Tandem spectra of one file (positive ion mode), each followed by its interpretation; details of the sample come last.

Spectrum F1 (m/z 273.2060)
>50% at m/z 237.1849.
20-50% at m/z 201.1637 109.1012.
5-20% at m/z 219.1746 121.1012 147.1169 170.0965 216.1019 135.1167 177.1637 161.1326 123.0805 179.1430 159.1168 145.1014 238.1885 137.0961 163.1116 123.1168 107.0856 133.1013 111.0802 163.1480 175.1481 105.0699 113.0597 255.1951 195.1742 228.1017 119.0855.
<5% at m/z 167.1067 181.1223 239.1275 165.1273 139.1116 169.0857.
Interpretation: The ion is C15H29O4+. Retention time: 4.1 min.
Peak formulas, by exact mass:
- m/z 105.0699 C8H9+
- m/z 107.0856 C8H11+
- m/z 109.1012 C8H13+
- m/z 111.0802 C7H11O+
- m/z 113.0597 C6H9O2+
- m/z 119.0855 C9H11+
- m/z 121.1012 C9H13+
- m/z 123.0805 C8H11O+
- m/z 123.1168 C9H15+
- m/z 133.1013 C10H13+
- m/z 135.1167 C10H15+
- m/z 137.0961 C9H13O+
- m/z 139.1116 C9H15O+
- m/z 145.1014 C11H13+
- m/z 147.1169 C11H15+
- m/z 159.1168 C12H15+
- m/z 161.1326 C12H17+
- m/z 163.1480 C12H19+
- m/z 175.1481 C13H19+ (loss of C2H10O4)
- m/z 177.1637 C13H21+ (loss of C2H8O4)
- m/z 179.1430 C12H19O+ (loss of C3H10O3)
- m/z 195.1742 C13H23O+ (loss of C2H6O3)
- m/z 201.1637 C15H21+ (loss of H8O4)
- m/z 219.1746 C15H23O+ (loss of 3 H2O)
- m/z 237.1849 C15H25O2+ (loss of 2 H2O)
- m/z 255.1951 C15H27O3+ (loss of H2O)

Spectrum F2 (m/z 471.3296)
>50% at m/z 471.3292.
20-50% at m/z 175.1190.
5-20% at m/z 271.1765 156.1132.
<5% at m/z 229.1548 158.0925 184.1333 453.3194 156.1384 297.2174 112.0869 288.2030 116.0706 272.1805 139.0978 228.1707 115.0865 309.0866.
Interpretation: C22H43N6O5+; most likely C22H42N6O5 as [M+H]+. No structure assigned. Retention time: 3.5 min.
Peak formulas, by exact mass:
- m/z 112.0869 C5H10N3+
- m/z 115.0865 C5H11N2O+
- m/z 116.0706 C5H10NO2+
- m/z 139.0978 C6H11N4+
- m/z 156.1132 C7H14N3O+
- m/z 156.1384 C9H18NO+
- m/z 158.0925 C6H12N3O2+
- m/z 175.1190 C6H15N4O2+
- m/z 184.1333 C10H18NO2+
- m/z 228.1707 C11H22N3O2+
- m/z 229.1548 C11H21N2O3+
- m/z 271.1765 C12H23N4O3+
- m/z 288.2030 C12H26N5O3+
- m/z 297.2174 C16H29N2O3+
- m/z 453.3194 C22H41N6O4+ (loss of H2O)
- m/z 471.3292 C22H43N6O5+ (precursor)

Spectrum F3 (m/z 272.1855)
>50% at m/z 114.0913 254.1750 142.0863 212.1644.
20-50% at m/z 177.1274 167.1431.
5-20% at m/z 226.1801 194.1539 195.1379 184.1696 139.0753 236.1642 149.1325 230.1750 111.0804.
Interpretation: C14H26NO4+; most likely C14H25NO4 as [M+H]+. No structure assigned. Retention time: 3.8 min.
Peak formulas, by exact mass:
- m/z 111.0804 C7H11O+
- m/z 114.0913 C6H12NO+
- m/z 139.0753 C8H11O2+
- m/z 142.0863 C7H12NO2+
- m/z 149.1325 C11H17+
- m/z 167.1431 C11H19O+
- m/z 177.1274 C12H17O+ (loss of C2H9NO3)
- m/z 184.1696 C11H22NO+ (loss of C3H4O3)
- m/z 194.1539 C12H20NO+ (loss of C2H6O3)
- m/z 195.1379 C12H19O2+ (loss of C2H7NO2)
- m/z 212.1644 C12H22NO2+ (loss of C2H4O2)
- m/z 226.1801 C13H24NO2+ (loss of CH2O2)
- m/z 230.1750 C12H24NO3+ (loss of C2H2O)
- m/z 236.1642 C14H22NO2+ (loss of 2 H2O)
- m/z 254.1750 C14H24NO3+ (loss of H2O)

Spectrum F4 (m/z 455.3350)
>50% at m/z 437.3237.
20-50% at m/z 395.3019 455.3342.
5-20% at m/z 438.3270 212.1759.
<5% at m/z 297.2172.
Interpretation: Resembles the [M+H]+ spectrum of Leupeptin Pr-LL (CCC(=O)NC(CC(C)C)C(=O)NC(CC(C)C)C(=O)NC(C=O)CCCN=C(N)N, m/z 441.3184); the precursor differs by +CH2. (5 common, 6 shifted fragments) So [M+H]+ of C22H42N6O4. Suggests one more CH2 (methylated form or homolog). Retention time: 3.7 min.
Peak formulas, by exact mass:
- m/z 212.1759 C11H22N3O+
- m/z 297.2172 C16H29N2O3+
- m/z 395.3019 C21H39N4O3+ (loss of CH4N2O)
- m/z 437.3237 C22H41N6O3+ (loss of H2O)
- m/z 455.3342 C22H43N6O4+ (precursor)

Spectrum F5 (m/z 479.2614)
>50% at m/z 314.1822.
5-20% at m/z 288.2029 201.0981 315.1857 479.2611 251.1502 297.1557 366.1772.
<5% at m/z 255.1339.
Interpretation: C22H35N6O6+; most likely C22H34N6O6 as [M+H]+. No structure assigned. Retention time: 3.8 min.
Peak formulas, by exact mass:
- m/z 201.0981 C7H13N4O3+
- m/z 288.2029 C12H26N5O3+
- m/z 297.1557 C13H21N4O4+
- m/z 314.1822 C13H24N5O4+
- m/z 366.1772 C16H24N5O5+
- m/z 479.2611 C22H35N6O6+ (precursor)

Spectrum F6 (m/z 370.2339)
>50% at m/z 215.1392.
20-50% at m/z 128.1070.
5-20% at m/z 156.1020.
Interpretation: C18H32N3O5+; most likely C18H31N3O5 as [M+H]+. No structure assigned. Retention time: 3.7 min.
Possible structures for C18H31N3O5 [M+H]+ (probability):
- 0.10 CCC(C)C(NC(C)=O)C(=O)N1CCCC1C(=O)NC(C(=O)O)C(C)C (in silico)
- 0.03 CC(=O)NC(CC(C)C)C(=O)N1CCCC1C(=O)NC(C(=O)O)C(C)C (in silico)
- 0.87 none of these
Peak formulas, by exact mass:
- m/z 128.1070 C7H14NO+
- m/z 156.1020 C8H14NO2+
- m/z 215.1392 C10H19N2O3+

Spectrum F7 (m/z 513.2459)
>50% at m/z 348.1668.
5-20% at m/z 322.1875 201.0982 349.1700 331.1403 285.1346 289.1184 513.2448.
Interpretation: C25H33N6O6+; most likely C25H32N6O6 as [M+H]+. No structure assigned. Retention time: 3.9 min.
Possible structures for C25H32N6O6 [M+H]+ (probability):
- 0.17 NC(N)=NCCCC(NC(=O)NC(Cc1ccccc1)C(=O)O)C(=O)NC(Cc1ccccc1)C(=O)O (in silico)
- 0.83 none of these
Peak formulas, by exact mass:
- m/z 201.0982 C7H13N4O3+
- m/z 322.1875 C15H24N5O3+
- m/z 331.1403 C16H19N4O4+
- m/z 348.1668 C16H22N5O4+
- m/z 513.2448 C25H33N6O6+ (precursor)

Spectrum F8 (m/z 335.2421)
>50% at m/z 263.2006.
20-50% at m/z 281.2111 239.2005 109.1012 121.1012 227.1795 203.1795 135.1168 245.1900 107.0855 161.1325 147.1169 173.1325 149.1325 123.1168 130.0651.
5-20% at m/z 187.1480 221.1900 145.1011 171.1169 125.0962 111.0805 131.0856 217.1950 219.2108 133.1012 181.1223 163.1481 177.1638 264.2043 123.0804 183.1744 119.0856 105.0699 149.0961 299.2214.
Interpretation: C17H35O6+; most likely C17H34O6 as [M+H]+. No structure assigned. Retention time: 4.0 min.
Peak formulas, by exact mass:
- m/z 105.0699 C8H9+
- m/z 107.0855 C8H11+
- m/z 109.1012 C8H13+
- m/z 111.0805 C7H11O+
- m/z 119.0856 C9H11+
- m/z 121.1012 C9H13+
- m/z 123.0804 C8H11O+
- m/z 123.1168 C9H15+
- m/z 125.0962 C8H13O+
- m/z 131.0856 C10H11+
- m/z 133.1012 C10H13+
- m/z 135.1168 C10H15+
- m/z 145.1011 C11H13+
- m/z 147.1169 C11H15+
- m/z 149.0961 C10H13O+
- m/z 149.1325 C11H17+
- m/z 161.1325 C12H17+
- m/z 163.1481 C12H19+
- m/z 171.1169 C13H15+
- m/z 173.1325 C13H17+
- m/z 177.1638 C13H21+
- m/z 181.1223 C11H17O2+
- m/z 183.1744 C12H23O+
- m/z 187.1480 C14H19+
- m/z 203.1795 C15H23+
- m/z 217.1950 C16H25+
- m/z 219.2108 C16H27+
- m/z 221.1900 C15H25O+
- m/z 239.2005 C15H27O2+ (loss of C2H8O4)
- m/z 245.1900 C17H25O+ (loss of H10O5)
- m/z 263.2006 C17H27O2+ (loss of H8O4)
- m/z 281.2111 C17H29O3+ (loss of 3 H2O)
- m/z 299.2214 C17H31O4+ (loss of 2 H2O)

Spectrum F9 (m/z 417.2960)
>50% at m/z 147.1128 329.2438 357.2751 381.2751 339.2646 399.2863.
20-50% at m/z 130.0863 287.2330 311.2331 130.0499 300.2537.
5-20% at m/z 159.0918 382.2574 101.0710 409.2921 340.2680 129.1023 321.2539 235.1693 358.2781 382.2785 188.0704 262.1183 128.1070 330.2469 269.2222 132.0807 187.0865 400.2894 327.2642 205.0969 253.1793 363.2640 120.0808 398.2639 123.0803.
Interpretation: Ion formula probably C21H41N2O6+. Retention time: 4.0 min.
Peak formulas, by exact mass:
- m/z 101.0710 C4H9N2O+
- m/z 120.0808 C8H10N+
- m/z 123.0803 C8H11O+
- m/z 128.1070 C7H14NO+
- m/z 129.1023 C6H13N2O+
- m/z 130.0499 C5H8NO3+
- m/z 130.0863 C6H12NO2+
- m/z 132.0807 C9H10N+
- m/z 147.1128 C6H15N2O2+
- m/z 159.0918 C10H11N2+
- m/z 187.0865 C11H11N2O+
- m/z 188.0704 C11H10NO2+
- m/z 205.0969 C11H13N2O2+
- m/z 253.1793 C15H25O3+
- m/z 269.2222 C15H29N2O2+
- m/z 287.2330 C15H31N2O3+
- m/z 300.2537 C17H34NO3+
- m/z 311.2331 C17H31N2O3+
- m/z 321.2539 C19H33N2O2+ (loss of C2H8O4)
- m/z 327.2642 C18H35N2O3+ (loss of C3H6O3)
- m/z 329.2438 C17H33N2O4+ (loss of C4H8O2)
- m/z 339.2646 C19H35N2O3+ (loss of C2H6O3)
- m/z 357.2751 C19H37N2O4+ (loss of C2H4O2)
- m/z 363.2640 C21H35N2O3+ (loss of 3 H2O)
- m/z 381.2751 C21H37N2O4+ (loss of 2 H2O)
- m/z 382.2574 C21H36NO5+ (loss of H2O + NH3)
- m/z 399.2863 C21H39N2O5+ (loss of H2O)

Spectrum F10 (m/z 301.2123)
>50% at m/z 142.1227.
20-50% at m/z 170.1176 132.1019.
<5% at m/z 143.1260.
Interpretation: C15H29N2O4+; most likely C15H28N2O4 as [M+H]+. No structure assigned. Likely class: Carboxylic acids and derivatives. Retention time: 4.1 min.
Peak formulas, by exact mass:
- m/z 132.1019 C6H14NO2+
- m/z 142.1227 C8H16NO+
- m/z 170.1176 C9H16NO2+

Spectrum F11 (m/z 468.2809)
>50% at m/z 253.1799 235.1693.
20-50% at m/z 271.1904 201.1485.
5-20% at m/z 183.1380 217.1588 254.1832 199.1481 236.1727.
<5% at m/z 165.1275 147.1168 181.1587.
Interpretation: C21H42NO10+; most likely C21H38O10 as [M+NH4]+. No structure assigned. Retention time: 3.8 min.
Peak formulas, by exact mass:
- m/z 147.1168 C11H15+
- m/z 165.1275 C11H17O+
- m/z 181.1587 C12H21O+
- m/z 183.1380 C11H19O2+
- m/z 199.1481 C15H19+
- m/z 201.1485 C11H21O3+
- m/z 217.1588 C15H21O+
- m/z 235.1693 C15H23O2+
- m/z 253.1799 C15H25O3+
- m/z 271.1904 C15H27O4+

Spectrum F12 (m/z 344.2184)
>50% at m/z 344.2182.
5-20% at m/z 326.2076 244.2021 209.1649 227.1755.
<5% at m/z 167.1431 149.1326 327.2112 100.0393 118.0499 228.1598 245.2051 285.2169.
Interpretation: Ion formula probably C16H30N3O5+. Retention time: 3.8 min.
Possible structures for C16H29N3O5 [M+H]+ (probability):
- 0.12 CNCC(=O)NC(CCCCNC(=O)CCC(=O)O)C(=O)C(C)C
- 0.88 none of these
Peak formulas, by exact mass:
- m/z 100.0393 C4H6NO2+
- m/z 118.0499 C4H8NO3+
- m/z 149.1326 C11H17+
- m/z 167.1431 C11H19O+
- m/z 209.1649 C12H21N2O+
- m/z 227.1755 C12H23N2O2+
- m/z 228.1598 C12H22NO3+
- m/z 244.2021 C12H26N3O2+
- m/z 285.2169 C15H29N2O3+ (loss of CHNO2)
- m/z 326.2076 C16H28N3O4+ (loss of H2O)
- m/z 344.2182 C16H30N3O5+ (precursor)

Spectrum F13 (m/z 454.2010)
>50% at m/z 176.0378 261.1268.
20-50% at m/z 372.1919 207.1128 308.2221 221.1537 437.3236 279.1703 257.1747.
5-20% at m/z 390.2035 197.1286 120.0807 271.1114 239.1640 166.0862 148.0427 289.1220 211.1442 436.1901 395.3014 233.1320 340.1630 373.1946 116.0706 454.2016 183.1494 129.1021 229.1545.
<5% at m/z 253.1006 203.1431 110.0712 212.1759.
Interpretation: C21H32N3O6S+; most likely C21H31N3O6S as [M+H]+. No structure assigned. Retention time: 3.6 min.
Possible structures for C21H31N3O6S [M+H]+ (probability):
- 0.12 CC(C)CC(NC(=O)C(CCS(C)=O)NC=O)C(=O)NC(Cc1ccccc1)C(=O)O (in silico)
- 0.88 none of these
Peak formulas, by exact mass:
- m/z 110.0712 C5H8N3+
- m/z 116.0706 C5H10NO2+
- m/z 120.0807 C8H10N+
- m/z 129.1021 C6H13N2O+
- m/z 148.0427 C5H10NO2S+
- m/z 166.0862 C9H12NO2+
- m/z 176.0378 C6H10NO3S+
- m/z 183.1494 C10H19N2O+
- m/z 197.1286 C10H17N2O2+
- m/z 203.1431 C14H19O+
- m/z 207.1128 C11H15N2O2+
- m/z 211.1442 C11H19N2O2+
- m/z 212.1759 C11H22N3O+
- m/z 221.1537 C14H21O2+
- m/z 229.1545 C11H21N2O3+
- m/z 239.1640 C14H23O3+
- m/z 253.1006 C12H17N2O2S+
- m/z 257.1747 C14H25O4+
- m/z 279.1703 C15H23N2O3+
- m/z 308.2221 C18H30NO3+
- m/z 372.1919 C20H26N3O4+ (loss of CH6O2S)
- m/z 390.2035 C20H28N3O5+ (loss of CH4OS)
- m/z 436.1901 C21H30N3O5S+ (loss of H2O)
- m/z 454.2016 C21H32N3O6S+ (precursor)

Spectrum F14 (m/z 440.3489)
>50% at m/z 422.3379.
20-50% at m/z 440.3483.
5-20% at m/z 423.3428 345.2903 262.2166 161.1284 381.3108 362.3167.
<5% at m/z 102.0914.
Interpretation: Ion formula probably C24H46N3O4+. Likely class: Carboxylic acids and derivatives. Retention time: 4.1 min.
Peak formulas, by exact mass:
- m/z 102.0914 C5H12NO+
- m/z 161.1284 C7H17N2O2+
- m/z 262.2166 C17H28NO+
- m/z 345.2903 C22H37N2O+ (loss of C2H9NO3)
- m/z 362.3167 C22H40N3O+ (loss of C2H6O3)
- m/z 381.3108 C22H41N2O3+ (loss of C2H5NO)
- m/z 422.3379 C24H44N3O3+ (loss of H2O)
- m/z 440.3483 C24H46N3O4+ (precursor)

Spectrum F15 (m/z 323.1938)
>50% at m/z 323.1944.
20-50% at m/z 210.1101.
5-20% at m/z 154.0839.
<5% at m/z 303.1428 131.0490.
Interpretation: C15H28N2NaO4+; most likely C15H28N2O4 as [M+Na]+. No structure assigned. Retention time: 4.1 min.
Peak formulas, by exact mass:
- m/z 131.0490 C9H7O+
- m/z 154.0839 C6H13NNaO2+
- m/z 210.1101 C9H17NNaO3+
- m/z 323.1944 C15H28N2NaO4+ (precursor)

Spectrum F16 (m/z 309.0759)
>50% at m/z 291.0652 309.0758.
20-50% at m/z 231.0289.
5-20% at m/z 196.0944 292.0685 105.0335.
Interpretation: C18H13O5+; most likely C18H12O5 as [M+H]+. No structure assigned. Retention time: 3.8 min.
Peak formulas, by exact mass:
- m/z 105.0335 C7H5O+
- m/z 231.0289 C12H7O5+ (loss of C6H6)
- m/z 291.0652 C18H11O4+ (loss of H2O)
- m/z 309.0758 C18H13O5+ (precursor)

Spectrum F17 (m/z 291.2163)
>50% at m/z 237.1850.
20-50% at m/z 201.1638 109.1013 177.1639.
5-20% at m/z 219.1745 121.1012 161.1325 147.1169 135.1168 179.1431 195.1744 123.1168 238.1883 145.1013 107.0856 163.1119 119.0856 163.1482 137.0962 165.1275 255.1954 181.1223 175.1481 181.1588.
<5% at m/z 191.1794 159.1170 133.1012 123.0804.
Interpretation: C15H31O5+; most likely C15H30O5 as [M+H]+. No structure assigned. Retention time: 4.1 min.
Peak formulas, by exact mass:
- m/z 107.0856 C8H11+
- m/z 109.1013 C8H13+
- m/z 119.0856 C9H11+
- m/z 121.1012 C9H13+
- m/z 123.0804 C8H11O+
- m/z 123.1168 C9H15+
- m/z 133.1012 C10H13+
- m/z 135.1168 C10H15+
- m/z 137.0962 C9H13O+
- m/z 145.1013 C11H13+
- m/z 147.1169 C11H15+
- m/z 159.1170 C12H15+
- m/z 161.1325 C12H17+
- m/z 163.1482 C12H19+
- m/z 175.1481 C13H19+
- m/z 177.1639 C13H21+
- m/z 179.1431 C12H19O+
- m/z 181.1588 C12H21O+
- m/z 191.1794 C14H23+
- m/z 195.1744 C13H23O+ (loss of C2H8O4)
- m/z 201.1638 C15H21+ (loss of H10O5)
- m/z 219.1745 C15H23O+ (loss of H8O4)
- m/z 237.1850 C15H25O2+ (loss of 3 H2O)
- m/z 255.1954 C15H27O3+ (loss of 2 H2O)

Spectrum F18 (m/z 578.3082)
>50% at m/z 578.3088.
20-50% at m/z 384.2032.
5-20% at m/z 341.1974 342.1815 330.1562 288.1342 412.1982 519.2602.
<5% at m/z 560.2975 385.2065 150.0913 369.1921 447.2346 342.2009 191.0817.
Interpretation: C30H40N7O5+; most likely C30H39N7O5 as [M+H]+. No structure assigned. Retention time: 4.1 min.
Peak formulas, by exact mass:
- m/z 150.0913 C9H12NO+
- m/z 191.0817 C10H11N2O2+
- m/z 288.1342 C15H18N3O3+
- m/z 330.1562 C16H20N5O3+
- m/z 341.1974 C19H25N4O2+
- m/z 342.1815 C19H24N3O3+
- m/z 369.1921 C20H25N4O3+
- m/z 384.2032 C20H26N5O3+
- m/z 412.1982 C21H26N5O4+
- m/z 447.2346 C21H31N6O5+
- m/z 519.2602 C29H35N4O5+ (loss of CH5N3)
- m/z 560.2975 C30H38N7O4+ (loss of H2O)
- m/z 578.3088 C30H40N7O5+ (precursor)

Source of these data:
Source: Streptomyces sp.
Acquired on: Q Exactive
This injection: material: culture extract; method: C18 reversed phase, positive mode DDA, Q Exactive; medium: ISP-2 agar; time: 14 days; extract: methanol
Project: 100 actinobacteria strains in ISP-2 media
